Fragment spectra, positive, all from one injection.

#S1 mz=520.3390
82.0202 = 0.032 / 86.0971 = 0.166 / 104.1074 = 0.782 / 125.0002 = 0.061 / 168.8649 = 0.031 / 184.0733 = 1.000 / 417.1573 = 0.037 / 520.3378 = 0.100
Lipid: LPC 18:2 (C26H50NO7P, [M+H]+). tR 6.0 min.
Peak formulas, by exact mass: 520.3378 C26H51NO7P+ (precursor) | 184.0733 C5H15NO4P+ | 125.0002 C2H6O4P+ | 104.1074 C5H14NO+ | 86.0971 C5H12N+

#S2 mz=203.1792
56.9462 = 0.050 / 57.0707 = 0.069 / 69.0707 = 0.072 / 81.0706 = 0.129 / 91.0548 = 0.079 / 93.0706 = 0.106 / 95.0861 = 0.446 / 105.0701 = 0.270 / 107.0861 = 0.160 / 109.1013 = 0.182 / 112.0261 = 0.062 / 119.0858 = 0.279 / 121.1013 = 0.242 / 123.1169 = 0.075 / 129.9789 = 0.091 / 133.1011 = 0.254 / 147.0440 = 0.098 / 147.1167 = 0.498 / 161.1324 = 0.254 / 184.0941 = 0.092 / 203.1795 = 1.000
Composition C15H23+; not identified further. tR 6.0 min.
Peak formulas, by exact mass: 203.1795 C15H23+ (precursor) | 161.1324 C12H17+ loss of C3H6 | 147.1167 C11H15+ loss of C4H8 | 133.1011 C10H13+ loss of C5H10 | 123.1169 C9H15+ loss of C6H8 | 121.1013 C9H13+ loss of C6H10 | 119.0858 C9H11+ loss of C6H12 | 109.1013 C8H13+ loss of C7H10 | 107.0861 C8H11+ loss of C7H12 | 105.0701 C8H9+ loss of C7H14 | 95.0861 C7H11+ | 93.0706 C7H9+ | 91.0548 C7H7+ | 81.0706 C6H9+ | 69.0707 C5H9+ | 57.0707 C4H9+

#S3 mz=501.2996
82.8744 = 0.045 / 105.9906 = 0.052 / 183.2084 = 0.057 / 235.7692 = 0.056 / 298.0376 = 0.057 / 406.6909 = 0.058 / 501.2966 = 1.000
Unassigned. tR 6.2 min.

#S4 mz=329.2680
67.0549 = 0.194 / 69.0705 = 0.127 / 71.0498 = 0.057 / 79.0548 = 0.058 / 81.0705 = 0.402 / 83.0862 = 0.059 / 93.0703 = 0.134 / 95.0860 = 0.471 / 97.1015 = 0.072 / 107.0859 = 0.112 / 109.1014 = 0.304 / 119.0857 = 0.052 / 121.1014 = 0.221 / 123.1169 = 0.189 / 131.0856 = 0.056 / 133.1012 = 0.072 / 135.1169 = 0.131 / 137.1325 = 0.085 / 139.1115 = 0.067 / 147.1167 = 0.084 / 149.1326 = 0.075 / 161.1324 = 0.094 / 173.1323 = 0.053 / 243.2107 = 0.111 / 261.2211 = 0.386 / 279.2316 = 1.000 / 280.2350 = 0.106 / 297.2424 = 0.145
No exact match. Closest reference: FA 18:1;O methyl ester ([M+H-H2O]+ 295.2632), shifted by +34.0055 (+H2O2). Ion formula C19H37O4+. Likely change: two hydroxyls across a double bond. The formula is firmer than the structure. tR 6.2 min.
Peak formulas, by exact mass: 297.2424 C18H33O3+ loss of CH4O | 279.2316 C18H31O2+ loss of CH6O2 | 161.1324 C12H17+ | 149.1326 C11H17+ | 147.1167 C11H15+ | 139.1115 C9H15O+ | 137.1325 C10H17+ | 135.1169 C10H15+ | 133.1012 C10H13+ | 123.1169 C9H15+ | 121.1014 C9H13+ | 119.0857 C9H11+ | 109.1014 C8H13+ | 107.0859 C8H11+ | 97.1015 C7H13+ | 95.0860 C7H11+ | 93.0703 C7H9+ | 83.0862 C6H11+ | 81.0705 C6H9+ | 79.0548 C6H7+ | 69.0705 C5H9+ | 67.0549 C5H7+

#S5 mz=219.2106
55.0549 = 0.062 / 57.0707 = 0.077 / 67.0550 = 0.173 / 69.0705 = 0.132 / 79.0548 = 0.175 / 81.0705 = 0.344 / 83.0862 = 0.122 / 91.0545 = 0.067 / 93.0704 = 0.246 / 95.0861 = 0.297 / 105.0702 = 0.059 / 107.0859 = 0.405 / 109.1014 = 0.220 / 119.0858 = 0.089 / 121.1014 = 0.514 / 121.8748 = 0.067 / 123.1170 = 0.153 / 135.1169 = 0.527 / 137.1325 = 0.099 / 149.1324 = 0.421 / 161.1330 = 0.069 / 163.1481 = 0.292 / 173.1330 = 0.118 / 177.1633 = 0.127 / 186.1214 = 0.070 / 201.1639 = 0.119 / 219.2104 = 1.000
Composition C16H27+; not identified further. tR 6.2 min.
Peak formulas, by exact mass: 219.2104 C16H27+ (precursor) | 177.1633 C13H21+ loss of C3H6 | 163.1481 C12H19+ loss of C4H8 | 161.1330 C12H17+ loss of C4H10 | 149.1324 C11H17+ loss of C5H10 | 137.1325 C10H17+ loss of C6H10 | 135.1169 C10H15+ loss of C6H12 | 123.1170 C9H15+ loss of C7H12 | 121.1014 C9H13+ loss of C7H14 | 119.0858 C9H11+ | 109.1014 C8H13+ | 107.0859 C8H11+ | 105.0702 C8H9+ | 95.0861 C7H11+ | 93.0704 C7H9+ | 91.0545 C7H7+ | 83.0862 C6H11+ | 81.0705 C6H9+ | 79.0548 C6H7+ | 69.0705 C5H9+ | 67.0550 C5H7+ | 57.0707 C4H9+ | 55.0549 C4H7+

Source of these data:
Organism: Rattus norvegicus
Instrument: Q Exactive
Time: time point 1
Treatment: control diet
Strain: Sprague Dawley
Material: feces
Method: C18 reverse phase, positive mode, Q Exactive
Extract: methanol-water methanol-water (1:1)
Latitude and longitude as deposited: 42.06 N, 87.67 W
Data set: ONR Primary - Stool and Plasma
Tags: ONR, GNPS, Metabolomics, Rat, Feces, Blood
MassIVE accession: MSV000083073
